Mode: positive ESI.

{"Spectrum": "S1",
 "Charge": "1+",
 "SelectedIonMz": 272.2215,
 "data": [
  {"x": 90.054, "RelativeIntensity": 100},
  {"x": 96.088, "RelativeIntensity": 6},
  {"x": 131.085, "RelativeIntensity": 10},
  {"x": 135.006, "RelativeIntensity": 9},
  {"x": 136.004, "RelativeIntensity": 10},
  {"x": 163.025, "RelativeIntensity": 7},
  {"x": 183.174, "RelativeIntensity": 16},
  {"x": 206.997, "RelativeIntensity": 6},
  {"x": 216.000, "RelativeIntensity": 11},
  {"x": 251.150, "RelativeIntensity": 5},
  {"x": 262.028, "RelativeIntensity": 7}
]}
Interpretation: Composition C15H30NO3+; not identified further. Eluted at 4.2 min.
Peak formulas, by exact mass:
- m/z 183.174 C12H23O+ loss of C3H7NO2
- m/z 131.085 C10H11+
- m/z 90.054 C3H8NO2+

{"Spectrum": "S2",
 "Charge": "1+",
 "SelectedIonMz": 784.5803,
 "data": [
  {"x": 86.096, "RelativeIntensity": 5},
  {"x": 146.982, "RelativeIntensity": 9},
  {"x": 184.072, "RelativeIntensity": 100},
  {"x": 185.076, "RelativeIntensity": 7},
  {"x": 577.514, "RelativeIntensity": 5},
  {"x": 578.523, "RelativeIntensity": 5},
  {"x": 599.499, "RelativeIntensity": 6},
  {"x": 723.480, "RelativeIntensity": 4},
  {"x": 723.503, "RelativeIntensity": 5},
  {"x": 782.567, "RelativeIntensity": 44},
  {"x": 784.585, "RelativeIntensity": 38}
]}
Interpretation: Ion C44H83NO8P+, likely [M+H]+ of C44H82NO8P; structure open. Eluted at 9.6 min.
Peak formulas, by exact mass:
- m/z 784.585 C44H83NO8P+ precursor
- m/z 599.499 C39H67O4+
- m/z 578.523 C33H73NO4P+
- m/z 577.514 C37H69O4+
- m/z 184.072 C5H15NO4P+
- m/z 86.096 C5H12N+

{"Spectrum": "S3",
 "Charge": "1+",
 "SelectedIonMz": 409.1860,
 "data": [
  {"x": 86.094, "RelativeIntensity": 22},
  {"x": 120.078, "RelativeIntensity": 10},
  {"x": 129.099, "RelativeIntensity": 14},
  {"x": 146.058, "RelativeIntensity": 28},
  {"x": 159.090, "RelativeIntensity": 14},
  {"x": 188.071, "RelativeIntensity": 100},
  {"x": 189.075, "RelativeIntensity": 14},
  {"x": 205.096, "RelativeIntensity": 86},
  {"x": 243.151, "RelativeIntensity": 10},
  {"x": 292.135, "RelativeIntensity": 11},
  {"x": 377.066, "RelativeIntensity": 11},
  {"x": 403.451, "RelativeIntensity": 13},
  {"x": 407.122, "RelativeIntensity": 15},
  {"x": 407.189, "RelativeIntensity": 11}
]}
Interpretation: Composition C22H25N4O4+; not identified further. Eluted at 1.8 min.
Peak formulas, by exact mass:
- m/z 205.096 C11H13N2O2+
- m/z 188.071 C11H10NO2+
- m/z 146.058 C7H6N4+•

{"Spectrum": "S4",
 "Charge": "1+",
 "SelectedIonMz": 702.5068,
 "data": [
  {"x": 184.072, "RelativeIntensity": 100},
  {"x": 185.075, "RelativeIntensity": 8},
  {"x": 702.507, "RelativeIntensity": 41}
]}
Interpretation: Level 3: PC 30:2 | C38H72NO8P | [M+H]+. Only the total of carbons and double bonds is known. Eluted at 9.8 min.
Peak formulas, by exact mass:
- m/z 702.507 C38H73NO8P+ precursor
- m/z 184.072 C5H15NO4P+

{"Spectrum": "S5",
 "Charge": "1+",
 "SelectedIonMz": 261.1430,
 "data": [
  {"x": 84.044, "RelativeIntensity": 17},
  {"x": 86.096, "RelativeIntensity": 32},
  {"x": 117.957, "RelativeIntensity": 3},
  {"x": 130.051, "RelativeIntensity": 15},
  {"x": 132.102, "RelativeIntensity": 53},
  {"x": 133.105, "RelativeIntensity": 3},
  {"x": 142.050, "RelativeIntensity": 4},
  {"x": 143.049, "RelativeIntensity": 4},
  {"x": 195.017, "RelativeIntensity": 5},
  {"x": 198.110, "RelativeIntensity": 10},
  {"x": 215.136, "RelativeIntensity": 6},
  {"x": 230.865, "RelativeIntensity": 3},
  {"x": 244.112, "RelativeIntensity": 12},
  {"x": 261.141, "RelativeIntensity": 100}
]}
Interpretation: Ion C11H21N2O5+, likely [M+H]+ of C11H20N2O5; structure open. Eluted at 1.8 min.
Peak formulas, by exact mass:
- m/z 261.141 C11H21N2O5+ precursor
- m/z 143.049 C10H7O+
- m/z 142.050 C6H8NO3+
- m/z 132.102 C6H14NO2+
- m/z 130.051 C8H6N2+•
- m/z 86.096 C5H12N+
- m/z 84.044 C4H6NO+
Ranked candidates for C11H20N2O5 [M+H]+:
- gamma-Glutamylleucine, CC(C)CC(NC(=O)CCC(N)C(=O)O)C(=O)O, p=30%
- gamma-Glu-Ile, CCC(C)C(NC(=O)CCC(N)C(=O)O)C(=O)O, p=14%
- something else, p=56%

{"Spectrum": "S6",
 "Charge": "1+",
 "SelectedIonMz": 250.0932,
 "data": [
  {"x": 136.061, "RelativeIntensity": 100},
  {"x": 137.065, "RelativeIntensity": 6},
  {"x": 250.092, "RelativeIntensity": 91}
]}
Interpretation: Composition C10H12N5O3+; not identified further. Eluted at 1.7 min.
Peak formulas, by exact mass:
- m/z 250.092 C10H12N5O3+ precursor
- m/z 136.061 C5H6N5+
Ranked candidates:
- Adenosine, Nc1ncnc2c1ncn2C1OC(CO)C(O)C1O as [M+H-H2O]+, p=30%
- Nc1ncnc2c1ncn2C1OC(CO)=CC1O as [M+H]+, p=7%
- 5-(6-aminopurin-9-yl)-3-hydroxyoxolane-2-carbaldehyde, Nc1ncnc2c1ncn2C1CC(O)C(C=O)O1 as [M+H]+, p=5%
- something else, p=58%

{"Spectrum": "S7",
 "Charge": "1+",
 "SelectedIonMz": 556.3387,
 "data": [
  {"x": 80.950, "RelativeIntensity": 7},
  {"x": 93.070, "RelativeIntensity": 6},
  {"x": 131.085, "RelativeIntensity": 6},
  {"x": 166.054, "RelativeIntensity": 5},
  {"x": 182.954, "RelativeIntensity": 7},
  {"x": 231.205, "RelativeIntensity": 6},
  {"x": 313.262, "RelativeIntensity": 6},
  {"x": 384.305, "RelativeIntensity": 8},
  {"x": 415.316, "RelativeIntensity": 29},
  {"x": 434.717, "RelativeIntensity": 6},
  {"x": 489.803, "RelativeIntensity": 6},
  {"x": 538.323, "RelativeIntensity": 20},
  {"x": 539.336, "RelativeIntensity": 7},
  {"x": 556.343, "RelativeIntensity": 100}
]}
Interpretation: The ion is best explained as C29H51NO7P+. Eluted at 5.1 min.
Peak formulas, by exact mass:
- m/z 556.343 C29H51NO7P+ precursor
- m/z 539.336 C29H50NO6P+•
- m/z 415.316 C27H43O3+
- m/z 131.085 C10H11+
- m/z 93.070 C7H9+

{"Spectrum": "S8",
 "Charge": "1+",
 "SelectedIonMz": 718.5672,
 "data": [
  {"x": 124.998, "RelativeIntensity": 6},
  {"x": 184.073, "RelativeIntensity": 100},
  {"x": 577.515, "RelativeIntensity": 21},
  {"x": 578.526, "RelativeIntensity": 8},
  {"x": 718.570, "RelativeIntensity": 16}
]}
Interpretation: Ion C40H81NO7P+, likely [M+H]+ of C40H80NO7P; structure open. Eluted at 9.2 min.
Peak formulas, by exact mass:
- m/z 718.570 C40H81NO7P+ precursor
- m/z 578.526 C33H73NO4P+
- m/z 577.515 C37H69O4+
- m/z 184.073 C5H15NO4P+
- m/z 124.998 C2H6O4P+

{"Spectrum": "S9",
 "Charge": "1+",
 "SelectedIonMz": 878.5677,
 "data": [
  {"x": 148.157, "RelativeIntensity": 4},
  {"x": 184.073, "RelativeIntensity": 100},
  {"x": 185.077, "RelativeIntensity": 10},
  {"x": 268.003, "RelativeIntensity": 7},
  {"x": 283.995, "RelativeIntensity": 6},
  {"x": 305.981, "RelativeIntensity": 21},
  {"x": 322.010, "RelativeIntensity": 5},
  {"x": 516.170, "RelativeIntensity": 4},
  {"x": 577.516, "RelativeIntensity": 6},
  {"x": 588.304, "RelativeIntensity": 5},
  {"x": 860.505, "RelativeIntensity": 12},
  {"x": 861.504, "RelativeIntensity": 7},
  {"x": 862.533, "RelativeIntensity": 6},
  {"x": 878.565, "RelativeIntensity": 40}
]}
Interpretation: Level 3: PC 44:12 | C52H80NO8P | [M+H]+. Eluted at 10.1 min.
Peak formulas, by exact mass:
- m/z 878.565 C52H81NO8P+ precursor
- m/z 862.533 C51H77NO8P+ loss of CH4
- m/z 588.304 C32H47NO7P+
- m/z 577.516 C37H69O4+
- m/z 322.010 C13H9NO7P+
- m/z 283.995 C10H7NO7P+
- m/z 184.073 C5H15NO4P+

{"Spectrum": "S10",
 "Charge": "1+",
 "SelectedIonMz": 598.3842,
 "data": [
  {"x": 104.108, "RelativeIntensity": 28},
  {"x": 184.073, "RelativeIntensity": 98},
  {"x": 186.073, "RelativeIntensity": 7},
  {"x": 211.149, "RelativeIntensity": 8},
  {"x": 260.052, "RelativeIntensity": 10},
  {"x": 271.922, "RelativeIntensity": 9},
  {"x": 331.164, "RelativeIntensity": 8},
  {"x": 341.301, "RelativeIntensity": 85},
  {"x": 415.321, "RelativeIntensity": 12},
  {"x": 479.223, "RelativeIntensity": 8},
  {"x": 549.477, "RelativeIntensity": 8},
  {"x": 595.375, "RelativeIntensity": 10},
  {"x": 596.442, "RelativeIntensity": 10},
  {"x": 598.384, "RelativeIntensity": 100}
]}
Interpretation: [M+H]+ of LPC 24:5, C32H56NO7P (rule-based lipid annotation). Eluted at 5.2 min.
Peak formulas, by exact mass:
- m/z 598.384 C32H57NO7P+ precursor
- m/z 415.321 C27H43O3+
- m/z 331.164 C16H28O5P+
- m/z 184.073 C5H15NO4P+

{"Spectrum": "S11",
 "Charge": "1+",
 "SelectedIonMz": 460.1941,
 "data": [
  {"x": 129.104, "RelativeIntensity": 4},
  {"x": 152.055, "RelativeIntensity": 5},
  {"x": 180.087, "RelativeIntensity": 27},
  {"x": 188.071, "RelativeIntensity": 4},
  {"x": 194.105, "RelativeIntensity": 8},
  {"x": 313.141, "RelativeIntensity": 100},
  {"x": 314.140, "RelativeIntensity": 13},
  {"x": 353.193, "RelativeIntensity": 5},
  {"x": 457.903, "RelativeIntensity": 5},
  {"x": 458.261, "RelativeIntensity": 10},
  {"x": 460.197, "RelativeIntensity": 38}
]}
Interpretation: [M+H]+ of C20H25N7O6: 5-methyltetrahydrofolic acid, CN1c2c(nc(N)[nH]c2=O)NCC1CNc1ccc(C(=O)NC(CCC(=O)O)C(=O)O)cc1, or an isomer much like it. Eluted at 1.7 min.
Peak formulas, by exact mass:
- m/z 460.197 C20H26N7O6+ precursor
- m/z 314.140 C19H16N5+
- m/z 188.071 C11H10NO2+
- m/z 180.087 C7H10N5O+
Ranked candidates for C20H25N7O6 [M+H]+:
- 5-methyltetrahydrofolic acid, CN1c2c(nc(N)[nH]c2=O)NCC1CNc1ccc(C(=O)NC(CCC(=O)O)C(=O)O)cc1, p=45%
- something else, p=55%

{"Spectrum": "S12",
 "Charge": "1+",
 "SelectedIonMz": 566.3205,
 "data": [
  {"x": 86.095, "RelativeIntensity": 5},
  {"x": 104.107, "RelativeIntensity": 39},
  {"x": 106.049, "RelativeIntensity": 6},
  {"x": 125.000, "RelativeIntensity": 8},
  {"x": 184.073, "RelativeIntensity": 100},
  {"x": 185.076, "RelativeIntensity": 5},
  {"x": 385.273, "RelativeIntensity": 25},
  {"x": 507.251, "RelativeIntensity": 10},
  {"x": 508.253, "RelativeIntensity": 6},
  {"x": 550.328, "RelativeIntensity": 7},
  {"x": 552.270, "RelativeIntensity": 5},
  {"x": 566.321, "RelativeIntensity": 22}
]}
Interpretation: Composition C28H50NNaO7P+; not identified further. Another ion of the same compound would help confirm this. Eluted at 4.1 min.
Peak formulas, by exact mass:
- m/z 566.321 C28H50NNaO7P+ precursor
- m/z 385.273 C25H37O3+
- m/z 106.049 C3H8NO3+
- m/z 104.107 C5H14NO+

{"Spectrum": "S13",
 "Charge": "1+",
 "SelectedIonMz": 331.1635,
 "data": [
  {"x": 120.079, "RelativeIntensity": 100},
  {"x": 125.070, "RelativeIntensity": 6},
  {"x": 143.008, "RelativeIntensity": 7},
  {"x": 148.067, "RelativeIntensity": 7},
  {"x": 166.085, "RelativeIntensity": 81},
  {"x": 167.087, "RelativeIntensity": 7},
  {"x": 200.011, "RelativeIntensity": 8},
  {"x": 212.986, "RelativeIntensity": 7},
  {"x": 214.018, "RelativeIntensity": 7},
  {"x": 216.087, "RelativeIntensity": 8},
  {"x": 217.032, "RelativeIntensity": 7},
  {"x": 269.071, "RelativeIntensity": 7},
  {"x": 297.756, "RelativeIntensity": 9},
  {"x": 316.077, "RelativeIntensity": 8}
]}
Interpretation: Composition C18H23N2O4+; not identified further. Likely class: Carboxylic acids and derivatives. Eluted at 1.2 min.
Peak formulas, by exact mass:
- m/z 166.085 C9H12NO2+
- m/z 143.008 C4H3N2O4+
- m/z 125.070 C6H9N2O+
- m/z 120.079 C8H10N+

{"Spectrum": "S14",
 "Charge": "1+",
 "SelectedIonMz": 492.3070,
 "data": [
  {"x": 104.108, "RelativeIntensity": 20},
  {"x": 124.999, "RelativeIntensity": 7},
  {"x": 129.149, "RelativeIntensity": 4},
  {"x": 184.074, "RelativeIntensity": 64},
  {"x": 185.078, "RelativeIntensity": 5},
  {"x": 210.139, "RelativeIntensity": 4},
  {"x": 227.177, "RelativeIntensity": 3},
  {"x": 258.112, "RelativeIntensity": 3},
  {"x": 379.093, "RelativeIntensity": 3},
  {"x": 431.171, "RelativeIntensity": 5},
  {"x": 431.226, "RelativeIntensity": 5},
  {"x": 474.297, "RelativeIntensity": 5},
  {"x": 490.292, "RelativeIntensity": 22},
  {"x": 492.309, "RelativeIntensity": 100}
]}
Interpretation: Lipid: LPC 16:2 (C24H46NO7P, [M+H]+). Eluted at 3.6 min.
Peak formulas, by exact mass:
- m/z 492.309 C24H47NO7P+ precursor
- m/z 474.297 C24H45NO6P+ loss of H2O
- m/z 258.112 C15H16NO3+
- m/z 227.177 C17H23+
- m/z 184.074 C12H10NO+
- m/z 124.999 C2H6O4P+

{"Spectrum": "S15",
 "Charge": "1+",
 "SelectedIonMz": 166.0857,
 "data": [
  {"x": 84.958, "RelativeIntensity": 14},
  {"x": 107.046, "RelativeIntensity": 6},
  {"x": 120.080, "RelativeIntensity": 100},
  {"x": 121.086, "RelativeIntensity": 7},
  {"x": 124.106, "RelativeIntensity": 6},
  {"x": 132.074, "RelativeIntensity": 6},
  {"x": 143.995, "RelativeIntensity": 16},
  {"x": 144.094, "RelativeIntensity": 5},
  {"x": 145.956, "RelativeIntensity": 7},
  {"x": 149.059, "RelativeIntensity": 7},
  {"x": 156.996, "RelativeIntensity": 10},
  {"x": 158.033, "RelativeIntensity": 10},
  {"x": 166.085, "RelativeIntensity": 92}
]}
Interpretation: Composition C9H12NO2+; not identified further. Eluted at 1.7 min.
Peak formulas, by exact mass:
- m/z 166.085 C9H12NO2+ precursor
- m/z 149.059 C9H9O2+ loss of NH3
- m/z 120.080 C8H10N+ loss of CH2O2
Ranked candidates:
- Cinnamic acid, O=C(O)C=Cc1ccccc1 as [M+NH4]+, p=23%
- Phenylalanine, NC(Cc1ccccc1)C(=O)O as [M+H]+, p=5%
- something else, p=72%

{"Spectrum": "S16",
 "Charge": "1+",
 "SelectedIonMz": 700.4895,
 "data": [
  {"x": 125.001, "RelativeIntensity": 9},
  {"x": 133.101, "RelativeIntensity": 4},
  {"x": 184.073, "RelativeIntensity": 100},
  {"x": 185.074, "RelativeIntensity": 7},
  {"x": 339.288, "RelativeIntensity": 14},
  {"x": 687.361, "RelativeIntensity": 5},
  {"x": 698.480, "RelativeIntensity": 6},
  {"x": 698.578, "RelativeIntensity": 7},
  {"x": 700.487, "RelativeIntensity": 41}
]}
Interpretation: [M+H]+ of PC 30:3, C38H70NO8P (rule-based lipid annotation). Eluted at 9.0 min.
Peak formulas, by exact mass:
- m/z 700.487 C38H71NO8P+ precursor
- m/z 339.288 C21H39O3+
- m/z 184.073 C5H15NO4P+
- m/z 133.101 C10H13+

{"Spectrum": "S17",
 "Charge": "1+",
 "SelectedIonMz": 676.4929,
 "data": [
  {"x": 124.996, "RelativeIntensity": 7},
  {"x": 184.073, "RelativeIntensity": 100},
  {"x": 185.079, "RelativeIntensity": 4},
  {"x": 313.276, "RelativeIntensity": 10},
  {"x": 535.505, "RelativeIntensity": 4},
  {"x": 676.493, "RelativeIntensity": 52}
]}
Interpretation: Lipid: PC 28:1 (C36H70NO8P, [M+H]+). Eluted at 9.3 min.
Peak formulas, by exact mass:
- m/z 676.493 C36H71NO8P+ precursor
- m/z 535.505 C35H67O3+
- m/z 313.276 C22H35N+•
- m/z 185.079 C9H13O4+
- m/z 184.073 C5H15NO4P+

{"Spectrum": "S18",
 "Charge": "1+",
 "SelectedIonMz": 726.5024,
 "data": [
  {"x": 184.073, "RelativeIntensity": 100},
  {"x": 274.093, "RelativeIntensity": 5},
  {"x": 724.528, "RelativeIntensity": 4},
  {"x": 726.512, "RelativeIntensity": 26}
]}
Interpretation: phosphatidylcholine; PC 32:4; C40H72NO8P; [M+H]+. Eluted at 9.3 min.
Peak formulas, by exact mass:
- m/z 726.512 C40H73NO8P+ precursor
- m/z 184.073 C5H15NO4P+

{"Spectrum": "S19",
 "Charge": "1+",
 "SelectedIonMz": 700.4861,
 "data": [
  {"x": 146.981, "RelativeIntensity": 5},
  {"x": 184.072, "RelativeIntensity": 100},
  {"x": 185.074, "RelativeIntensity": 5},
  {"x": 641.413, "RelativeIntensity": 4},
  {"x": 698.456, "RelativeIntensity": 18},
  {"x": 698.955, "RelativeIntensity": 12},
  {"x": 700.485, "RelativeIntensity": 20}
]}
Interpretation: Composition C36H72NNaO8P+; not identified further. Likely class: Glycerophospholipids. Eluted at 10.1 min.
Peak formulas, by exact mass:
- m/z 700.485 C36H72NNaO8P+ precursor
- m/z 641.413 C33H63NaO8P+ loss of C3H9N
- m/z 146.981 C2H5NaO4P+

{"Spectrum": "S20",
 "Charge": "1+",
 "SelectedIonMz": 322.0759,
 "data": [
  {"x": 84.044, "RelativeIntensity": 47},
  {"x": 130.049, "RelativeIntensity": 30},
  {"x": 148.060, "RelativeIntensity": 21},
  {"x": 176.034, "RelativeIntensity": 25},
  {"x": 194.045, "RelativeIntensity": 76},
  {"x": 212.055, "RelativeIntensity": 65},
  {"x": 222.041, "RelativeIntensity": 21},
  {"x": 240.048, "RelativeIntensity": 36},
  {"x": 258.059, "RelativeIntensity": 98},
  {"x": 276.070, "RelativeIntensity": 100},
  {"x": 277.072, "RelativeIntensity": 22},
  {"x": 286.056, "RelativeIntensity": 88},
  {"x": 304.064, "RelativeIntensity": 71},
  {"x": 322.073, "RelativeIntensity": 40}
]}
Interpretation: Composition C11H16NO10+; not identified further. Likely class: Carboxylic acids and derivatives. Eluted at 0.4 min.
Peak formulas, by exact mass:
- m/z 322.073 C11H16NO10+ precursor
- m/z 304.064 C11H14NO9+ loss of H2O
- m/z 286.056 C11H12NO8+ loss of 2 H2O
- m/z 276.070 C10H14NO8+ loss of CH2O2
- m/z 258.059 C10H12NO7+ loss of CH2O2 + H2O
- m/z 240.048 C10H10NO6+ loss of CH6O4
- m/z 212.055 C9H10NO5+
- m/z 176.034 C9H6NO3+
- m/z 148.060 C5H10NO4+
- m/z 130.049 C5H8NO3+
- m/z 84.044 C4H6NO+

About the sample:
Species: Mus musculus
Instrument: maXis
Preparation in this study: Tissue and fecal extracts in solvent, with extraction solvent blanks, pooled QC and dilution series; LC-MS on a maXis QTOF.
Data set: CalTech murine model autism study
Keywords: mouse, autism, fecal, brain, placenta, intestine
